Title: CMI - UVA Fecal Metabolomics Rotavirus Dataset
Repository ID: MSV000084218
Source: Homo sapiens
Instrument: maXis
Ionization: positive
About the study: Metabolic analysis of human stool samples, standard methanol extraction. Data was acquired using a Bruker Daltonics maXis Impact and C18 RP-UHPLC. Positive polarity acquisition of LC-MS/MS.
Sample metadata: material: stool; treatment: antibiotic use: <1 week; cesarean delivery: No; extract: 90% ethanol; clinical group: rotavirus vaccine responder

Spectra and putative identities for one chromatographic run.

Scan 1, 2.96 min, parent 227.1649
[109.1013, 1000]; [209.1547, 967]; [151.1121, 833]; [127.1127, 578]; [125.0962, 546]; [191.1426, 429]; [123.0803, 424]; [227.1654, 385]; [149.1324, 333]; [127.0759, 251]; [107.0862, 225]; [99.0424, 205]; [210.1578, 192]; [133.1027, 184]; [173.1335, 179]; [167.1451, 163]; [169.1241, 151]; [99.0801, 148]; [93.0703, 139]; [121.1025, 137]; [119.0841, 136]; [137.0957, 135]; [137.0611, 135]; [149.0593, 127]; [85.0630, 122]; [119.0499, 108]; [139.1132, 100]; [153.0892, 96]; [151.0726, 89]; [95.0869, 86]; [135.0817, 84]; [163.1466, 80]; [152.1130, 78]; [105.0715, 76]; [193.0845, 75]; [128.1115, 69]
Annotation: The ion is C13H23O3+. Confidence 1.00.
Peaks:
  93.0703: C7H9+
  99.0801: C6H11O+
  107.0862: C8H11+
  109.1013: C8H13+
  119.0499: C8H7O+
  123.0803: C8H11O+
  125.0962: C8H13O+
  127.0759: C7H11O2+
  127.1127: C8H15O+
  137.0957: C9H13O+ loss of C4H10O2
  149.1324: C11H17+ loss of C2H6O3
  151.1121: C10H15O+ loss of C3H8O2
  173.1335: C13H17+ loss of 3 H2O
  191.1426: C13H19O+ loss of 2 H2O
  209.1547: C13H21O2+ loss of H2O
  227.1654: C13H23O3+ precursor

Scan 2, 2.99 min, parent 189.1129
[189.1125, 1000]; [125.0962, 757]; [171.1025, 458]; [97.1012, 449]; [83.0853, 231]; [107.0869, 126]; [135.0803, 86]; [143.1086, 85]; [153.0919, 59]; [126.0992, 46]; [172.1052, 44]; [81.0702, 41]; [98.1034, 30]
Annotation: C9H16O4, seen as [M+H]+. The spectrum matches Azelaic acid, C(CCCCC(=O)O)CCC(=O)O (MSI level 2). Stereochemistry is not determined.
Peaks:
  83.0853: C6H11+
  97.1012: C7H13+ loss of C2H4O4
  125.0962: C8H13O+ loss of CH2O2 + H2O
  135.0803: C9H11O+ loss of 3 H2O
  153.0919: C9H13O2+ loss of 2 H2O
  171.1025: C9H15O3+ loss of H2O
  189.1125: C9H17O4+ precursor

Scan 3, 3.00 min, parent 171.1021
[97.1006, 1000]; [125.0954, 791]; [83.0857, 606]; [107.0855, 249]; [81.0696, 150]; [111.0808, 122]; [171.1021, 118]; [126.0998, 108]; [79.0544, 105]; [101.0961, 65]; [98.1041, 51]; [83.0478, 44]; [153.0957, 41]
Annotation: The ion is C9H15O3+. Confidence 1.00.
Peaks:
  79.0544: C6H7+ loss of C3H8O3
  81.0696: C6H9+ loss of C3H6O3
  83.0857: C6H11+ loss of C3H4O3
  97.1006: C7H13+ loss of C2H2O3
  101.0961: C6H13O+ loss of C3H2O2
  107.0855: C8H11+ loss of CH2O2 + H2O
  111.0808: C7H11O+ loss of C2H4O2
  125.0954: C8H13O+ loss of CH2O2
  171.1021: C9H15O3+ precursor
Structure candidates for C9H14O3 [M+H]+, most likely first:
  3-butyl-3-methyloxolane-2,5-dione, CCCCC1(C)CC(=O)OC1=O, p=0.06
  4-butyloxane-2,6-dione, CCCCC1CC(=O)OC(=O)C1, p=0.04
  not listed, p=0.90

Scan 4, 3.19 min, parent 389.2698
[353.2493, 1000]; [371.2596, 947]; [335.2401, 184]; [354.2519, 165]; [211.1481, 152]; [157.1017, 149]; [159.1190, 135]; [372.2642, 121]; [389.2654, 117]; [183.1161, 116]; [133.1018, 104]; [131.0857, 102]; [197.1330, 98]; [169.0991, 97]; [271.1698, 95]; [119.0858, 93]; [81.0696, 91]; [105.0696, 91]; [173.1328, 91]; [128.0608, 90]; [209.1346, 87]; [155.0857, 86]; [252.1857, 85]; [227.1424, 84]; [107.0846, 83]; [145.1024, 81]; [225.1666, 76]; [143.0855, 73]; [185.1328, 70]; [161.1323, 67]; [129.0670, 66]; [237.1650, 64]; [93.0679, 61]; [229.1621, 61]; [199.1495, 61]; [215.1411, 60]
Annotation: The ion is C24H37O4+. Class: Steroids and steroid derivatives. Confidence 1.00.
Peaks:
  81.0696: C6H9+
  105.0696: C8H9+
  119.0858: C9H11+
  131.0857: C10H11+
  133.1018: C10H13+
  143.0855: C11H11+
  155.0857: C12H11+
  157.1017: C12H13+
  161.1323: C12H17+
  173.1328: C13H17+
  183.1161: C14H15+
  185.1328: C14H17+
  197.1330: C15H17+
  211.1481: C16H19+
  227.1424: C16H19O+
  271.1698: C18H23O2+
  353.2493: C24H33O2+ loss of 2 H2O
  371.2596: C24H35O3+ loss of H2O
  389.2654: C24H37O4+ precursor

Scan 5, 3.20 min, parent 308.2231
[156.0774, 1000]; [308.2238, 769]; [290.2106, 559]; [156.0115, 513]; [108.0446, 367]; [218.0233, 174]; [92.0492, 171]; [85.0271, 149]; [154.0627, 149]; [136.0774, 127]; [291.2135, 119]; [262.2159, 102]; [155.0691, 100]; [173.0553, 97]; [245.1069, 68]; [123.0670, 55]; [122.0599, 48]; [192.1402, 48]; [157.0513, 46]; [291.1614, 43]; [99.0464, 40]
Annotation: Likely formula C18H29NO3 ([M+H]+, ion C18H30NO3+). Confidence 0.92.
Peaks:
  92.0492: C6H6N+
  108.0446: C6H6NO+
  122.0599: C7H8NO+
  154.0627: C8H10O3+•
  262.2159: C17H28NO+ loss of CH2O2
  290.2106: C18H28NO2+ loss of H2O
  308.2238: C18H30NO3+ precursor

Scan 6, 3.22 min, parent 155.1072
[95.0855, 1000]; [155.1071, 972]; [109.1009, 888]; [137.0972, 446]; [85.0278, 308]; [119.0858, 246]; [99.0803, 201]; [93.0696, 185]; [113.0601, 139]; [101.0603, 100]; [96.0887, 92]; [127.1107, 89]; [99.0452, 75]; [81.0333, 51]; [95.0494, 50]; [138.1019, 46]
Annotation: The ion is C9H15O2+. Confidence 1.00.
Peaks:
  81.0333: C5H5O+ loss of C4H10O
  85.0278: C4H5O2+ loss of C5H10
  93.0696: C7H9+ loss of C2H6O2
  95.0494: C6H7O+ loss of C3H8O
  95.0855: C7H11+ loss of C2H4O2
  99.0803: C6H11O+ loss of C3H4O
  101.0603: C5H9O2+ loss of C4H6
  109.1009: C8H13+ loss of CH2O2
  113.0601: C6H9O2+ loss of C3H6
  119.0858: C9H11+ loss of 2 H2O
  137.0972: C9H13O+ loss of H2O
  155.1071: C9H15O2+ precursor

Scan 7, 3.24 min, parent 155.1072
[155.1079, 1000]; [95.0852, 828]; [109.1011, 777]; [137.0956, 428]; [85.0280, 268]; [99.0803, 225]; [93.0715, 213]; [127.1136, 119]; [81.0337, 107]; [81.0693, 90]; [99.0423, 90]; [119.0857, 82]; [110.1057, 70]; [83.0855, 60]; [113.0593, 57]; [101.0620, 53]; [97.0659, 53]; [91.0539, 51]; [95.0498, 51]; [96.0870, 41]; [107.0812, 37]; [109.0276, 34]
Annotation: The ion is C9H15O2+. Confidence 1.00.
Peaks:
  81.0337: C5H5O+ loss of C4H10O
  81.0693: C6H9+ loss of C3H6O2
  83.0855: C6H11+ loss of C3H4O2
  85.0280: C4H5O2+ loss of C5H10
  91.0539: C7H7+ loss of C2H8O2
  95.0498: C6H7O+ loss of C3H8O
  95.0852: C7H11+ loss of C2H4O2
  97.0659: C6H9O+ loss of C3H6O
  99.0803: C6H11O+ loss of C3H4O
  109.1011: C8H13+ loss of CH2O2
  113.0593: C6H9O2+ loss of C3H6
  119.0857: C9H11+ loss of 2 H2O
  137.0956: C9H13O+ loss of H2O
  155.1079: C9H15O2+ precursor

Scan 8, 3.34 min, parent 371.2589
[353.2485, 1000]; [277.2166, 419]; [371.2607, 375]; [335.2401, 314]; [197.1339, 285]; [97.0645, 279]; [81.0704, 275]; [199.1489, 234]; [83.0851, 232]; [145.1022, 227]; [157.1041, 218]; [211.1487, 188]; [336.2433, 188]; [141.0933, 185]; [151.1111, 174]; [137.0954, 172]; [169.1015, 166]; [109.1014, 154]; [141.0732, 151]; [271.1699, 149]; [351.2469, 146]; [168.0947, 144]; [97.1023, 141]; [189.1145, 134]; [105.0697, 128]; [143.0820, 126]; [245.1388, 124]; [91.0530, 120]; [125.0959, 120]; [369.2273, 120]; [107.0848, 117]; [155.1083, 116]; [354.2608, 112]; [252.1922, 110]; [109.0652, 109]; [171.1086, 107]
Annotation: The ion is C24H35O3+. Confidence 1.00.
Peaks:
  81.0704: C6H9+
  83.0851: C6H11+
  97.0645: C6H9O+
  97.1023: C7H13+
  105.0697: C8H9+
  107.0848: C8H11+
  109.0652: C7H9O+
  109.1014: C8H13+
  125.0959: C8H13O+
  137.0954: C9H13O+
  145.1022: C11H13+
  151.1111: C10H15O+
  169.1015: C13H13+
  199.1489: C15H19+
  211.1487: C16H19+
  271.1699: C18H23O2+
  277.2166: C18H29O2+ loss of C6H6O
  353.2485: C24H33O2+ loss of H2O
  371.2607: C24H35O3+ precursor
Structure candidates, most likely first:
  3-oxochola-4,6-dien-24-oate, CC(CCC(=O)O)C1CCC2C3C=CC4=CC(=O)CCC4(C)C3CCC12C as [M+H]+, p=0.17
  7-Ketodeoxycholic acid, CC(CCC(=O)O)C1CCC2C3C(=O)CC4CC(O)CCC4(C)C3CC(O)C12C as [M+H-2H2O]+, p=0.10
  not listed, p=0.73

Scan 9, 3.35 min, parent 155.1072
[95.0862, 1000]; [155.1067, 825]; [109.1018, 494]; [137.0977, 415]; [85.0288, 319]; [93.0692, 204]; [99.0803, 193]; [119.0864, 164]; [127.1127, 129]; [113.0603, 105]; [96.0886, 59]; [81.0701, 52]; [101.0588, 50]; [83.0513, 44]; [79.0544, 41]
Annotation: Likely formula C9H14O2 ([M+H]+, ion C9H15O2+). Confidence 0.92.
Peaks:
  79.0544: C6H7+ loss of C3H8O2
  81.0701: C6H9+ loss of C3H6O2
  85.0288: C4H5O2+ loss of C5H10
  93.0692: C7H9+ loss of C2H6O2
  95.0862: C7H11+ loss of C2H4O2
  99.0803: C6H11O+ loss of C3H4O
  109.1018: C8H13+ loss of CH2O2
  113.0603: C6H9O2+ loss of C3H6
  119.0864: C9H11+ loss of 2 H2O
  127.1127: C8H15O+ loss of CO
  155.1067: C9H15O2+ precursor
Structure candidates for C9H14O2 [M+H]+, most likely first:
  5-pent-1-enyloxolan-2-one, CCCC=CC1CCC(=O)O1, p=0.14
  5-(3-methylbut-1-enyl)oxolan-2-one, CC(C)C=CC1CCC(=O)O1, p=0.04
  not listed, p=0.82

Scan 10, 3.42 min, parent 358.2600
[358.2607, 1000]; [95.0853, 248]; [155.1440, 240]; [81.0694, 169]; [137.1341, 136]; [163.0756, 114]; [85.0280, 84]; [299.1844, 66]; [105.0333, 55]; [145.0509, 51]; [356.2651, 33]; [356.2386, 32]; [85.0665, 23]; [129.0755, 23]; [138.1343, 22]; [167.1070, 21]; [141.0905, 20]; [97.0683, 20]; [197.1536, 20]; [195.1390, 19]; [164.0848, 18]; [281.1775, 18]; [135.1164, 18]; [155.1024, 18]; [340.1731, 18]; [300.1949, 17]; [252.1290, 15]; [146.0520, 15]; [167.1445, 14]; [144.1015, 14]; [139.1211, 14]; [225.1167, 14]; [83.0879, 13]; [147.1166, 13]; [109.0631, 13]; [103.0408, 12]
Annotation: The ion is C19H36NO5+. Confidence 1.00.
Peaks:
  81.0694: C6H9+
  85.0280: C4H5O2+
  95.0853: C7H11+
  105.0333: C7H5O+
  135.1164: C10H15+
  141.0905: C8H13O2+
  144.1015: C7H14NO2+
  147.1166: C11H15+
  155.1440: C10H19O+
  163.0756: C10H11O2+
  167.1070: C10H15O2+
  195.1390: C12H19O2+
  197.1536: C12H21O2+
  299.1844: C16H27O5+ loss of C3H9N
  358.2607: C19H36NO5+ precursor

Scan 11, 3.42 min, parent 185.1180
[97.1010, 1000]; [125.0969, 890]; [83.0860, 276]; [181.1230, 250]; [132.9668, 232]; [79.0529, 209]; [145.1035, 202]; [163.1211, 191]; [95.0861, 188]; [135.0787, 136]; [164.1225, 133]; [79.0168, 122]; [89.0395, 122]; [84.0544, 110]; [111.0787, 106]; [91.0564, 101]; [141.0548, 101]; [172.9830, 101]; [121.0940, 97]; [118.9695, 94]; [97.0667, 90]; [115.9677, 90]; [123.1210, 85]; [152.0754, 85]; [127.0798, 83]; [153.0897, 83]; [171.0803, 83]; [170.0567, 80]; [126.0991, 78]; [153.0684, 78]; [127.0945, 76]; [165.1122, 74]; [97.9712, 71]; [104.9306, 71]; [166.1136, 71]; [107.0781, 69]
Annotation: The ion is C10H17O3+. Confidence 0.98.
Peaks:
  83.0860: C6H11+
  89.0395: C7H5+ loss of C3H12O3
  95.0861: C7H11+ loss of C3H6O3
  97.1010: C7H13+ loss of C3H4O3
  125.0969: C8H13O+ loss of C2H4O2
  141.0548: C7H9O3+ loss of C3H8

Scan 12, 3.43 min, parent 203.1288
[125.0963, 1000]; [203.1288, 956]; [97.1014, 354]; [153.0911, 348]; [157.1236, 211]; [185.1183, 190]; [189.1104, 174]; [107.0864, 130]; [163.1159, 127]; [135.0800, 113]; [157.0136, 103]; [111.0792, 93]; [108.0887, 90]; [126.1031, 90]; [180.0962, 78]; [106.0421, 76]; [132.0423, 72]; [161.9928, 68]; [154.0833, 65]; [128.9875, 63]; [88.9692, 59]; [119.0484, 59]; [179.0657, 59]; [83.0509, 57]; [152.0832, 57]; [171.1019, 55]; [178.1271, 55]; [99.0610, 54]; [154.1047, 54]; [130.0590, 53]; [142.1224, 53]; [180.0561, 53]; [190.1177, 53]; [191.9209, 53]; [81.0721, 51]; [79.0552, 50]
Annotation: Likely formula C10H18O4 ([M+H]+, ion C10H19O4+). Confidence 0.93.
Peaks:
  79.0552: C6H7+
  97.1014: C7H13+
  107.0864: C8H11+ loss of C2H8O4
  119.0484: C8H7O+ loss of C2H12O3
  125.0963: C8H13O+ loss of C2H6O3
  135.0800: C9H11O+ loss of CH8O3
  153.0911: C9H13O2+ loss of CH6O2
  171.1019: C9H15O3+ loss of CH4O
  185.1183: C10H17O3+ loss of H2O
  203.1288: C10H19O4+ precursor
Structure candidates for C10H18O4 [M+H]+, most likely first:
  COC(=O)CCCCCCCC(=O)O, p=0.48
  Sebacic acid, O=C(O)CCCCCCCCC(=O)O, p=0.19
  not listed, p=0.33

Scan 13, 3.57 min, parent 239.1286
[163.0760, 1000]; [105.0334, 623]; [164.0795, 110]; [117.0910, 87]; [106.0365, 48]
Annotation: Likely formula C13H18O4 ([M+H]+, ion C13H19O4+). Confidence 1.00.
Peaks:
  105.0334: C7H5O+
  117.0910: C6H13O2+
  163.0760: C10H11O2+ loss of C3H8O2
Structure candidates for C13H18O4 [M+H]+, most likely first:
  1-(2-hydroxypropoxy)propan-2-yl benzoate, CC(O)COCC(C)OC(=O)c1ccccc1, p=0.30
  3-(3-hydroxypropoxy)propyl benzoate, O=C(OCCCOCCCO)c1ccccc1, p=0.12
  2-(2-hydroxypropoxy)propyl benzoate, CC(O)COC(C)COC(=O)c1ccccc1, p=0.06
  1-(1-hydroxypropan-2-yloxy)propan-2-yl benzoate, CC(CO)OCC(C)OC(=O)c1ccccc1, p=0.06
  2-(1-hydroxypropan-2-yloxy)propyl benzoate, CC(CO)OC(C)COC(=O)c1ccccc1, p=0.03
  not listed, p=0.43

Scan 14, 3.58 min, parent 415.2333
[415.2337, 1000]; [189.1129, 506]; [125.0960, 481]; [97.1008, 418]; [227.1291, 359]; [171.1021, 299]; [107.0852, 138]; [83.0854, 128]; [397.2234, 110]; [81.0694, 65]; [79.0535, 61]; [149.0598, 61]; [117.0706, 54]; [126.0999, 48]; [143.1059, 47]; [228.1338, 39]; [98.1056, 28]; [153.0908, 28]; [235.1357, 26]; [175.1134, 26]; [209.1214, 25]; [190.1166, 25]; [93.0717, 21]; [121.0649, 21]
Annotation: The ion is C21H35O8+. Confidence 0.96.
Peaks:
  79.0535: C6H7+
  81.0694: C6H9+
  83.0854: C6H11+
  97.1008: C7H13+
  107.0852: C8H11+
  117.0706: C9H9+
  121.0649: C8H9O+
  125.0960: C8H13O+
  143.1059: C8H15O2+
  149.0598: C9H9O2+
  153.0908: C9H13O2+
  171.1021: C9H15O3+
  189.1129: C9H17O4+
  227.1291: C12H19O4+
  397.2234: C21H33O7+ loss of H2O
  415.2337: C21H35O8+ precursor

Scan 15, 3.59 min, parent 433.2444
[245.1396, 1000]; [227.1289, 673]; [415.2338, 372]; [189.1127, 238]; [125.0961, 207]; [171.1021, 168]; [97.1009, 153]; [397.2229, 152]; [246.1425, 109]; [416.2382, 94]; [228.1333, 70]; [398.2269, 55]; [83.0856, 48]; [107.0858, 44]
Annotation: Ion formula probably C21H37O9+.
Peaks:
  83.0856: C6H11+
  97.1009: C7H13+
  107.0858: C8H11+
  125.0961: C8H13O+
  171.1021: C9H15O3+
  189.1127: C9H17O4+
  227.1289: C12H19O4+
  245.1396: C12H21O5+
  397.2229: C21H33O7+ loss of 2 H2O
  415.2338: C21H35O8+ loss of H2O

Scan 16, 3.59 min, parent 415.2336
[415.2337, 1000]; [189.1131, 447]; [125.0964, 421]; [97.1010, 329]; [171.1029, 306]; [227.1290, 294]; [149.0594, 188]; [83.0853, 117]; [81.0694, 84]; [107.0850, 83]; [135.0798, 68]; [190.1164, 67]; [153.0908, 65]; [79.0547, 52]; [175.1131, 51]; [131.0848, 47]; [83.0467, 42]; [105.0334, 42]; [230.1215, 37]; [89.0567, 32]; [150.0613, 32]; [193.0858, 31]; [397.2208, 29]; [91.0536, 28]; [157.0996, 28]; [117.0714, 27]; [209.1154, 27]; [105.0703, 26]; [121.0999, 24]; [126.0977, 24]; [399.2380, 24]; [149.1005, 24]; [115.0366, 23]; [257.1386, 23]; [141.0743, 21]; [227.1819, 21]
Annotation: The ion is C21H35O8+. Possibly formed in the source. Confidence 0.96.
Peaks:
  79.0547: C6H7+
  81.0694: C6H9+
  83.0853: C6H11+
  91.0536: C7H7+
  97.1010: C7H13+
  105.0334: C7H5O+
  105.0703: C8H9+
  107.0850: C8H11+
  125.0964: C8H13O+
  131.0848: C10H11+
  135.0798: C9H11O+
  149.0594: C9H9O2+
  153.0908: C9H13O2+
  189.1131: C9H17O4+
  193.0858: C11H13O3+
  227.1290: C12H19O4+
  257.1386: C13H21O5+
  397.2208: C21H33O7+ loss of H2O
  415.2337: C21H35O8+ precursor

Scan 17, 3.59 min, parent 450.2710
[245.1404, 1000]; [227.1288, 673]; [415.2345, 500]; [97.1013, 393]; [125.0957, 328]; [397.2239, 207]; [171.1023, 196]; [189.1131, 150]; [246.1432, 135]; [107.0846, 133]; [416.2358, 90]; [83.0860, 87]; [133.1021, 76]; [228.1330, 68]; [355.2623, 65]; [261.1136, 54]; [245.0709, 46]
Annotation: The ion is C21H40NO9+. Confidence 1.00.
Peaks:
  83.0860: C6H11+
  97.1013: C7H13+
  125.0957: C8H13O+
  133.1021: C10H13+
  171.1023: C9H15O3+
  189.1131: C9H17O4+
  227.1288: C12H19O4+
  245.1404: C15H19NO2+•
  397.2239: C21H33O7+ loss of 2 H2O + NH3
  415.2345: C21H35O8+ loss of H2O + NH3

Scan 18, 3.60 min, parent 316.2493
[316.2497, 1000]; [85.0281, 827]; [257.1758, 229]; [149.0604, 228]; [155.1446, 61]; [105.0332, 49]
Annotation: Lipid: CAR 10:0 (C17H33NO4, [M+H]+).
Peaks:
  85.0281: C4H5O2+
  105.0332: C7H5O+
  149.0604: C9H9O2+
  257.1758: C14H25O4+ loss of C3H9N
  316.2497: C17H34NO4+ precursor
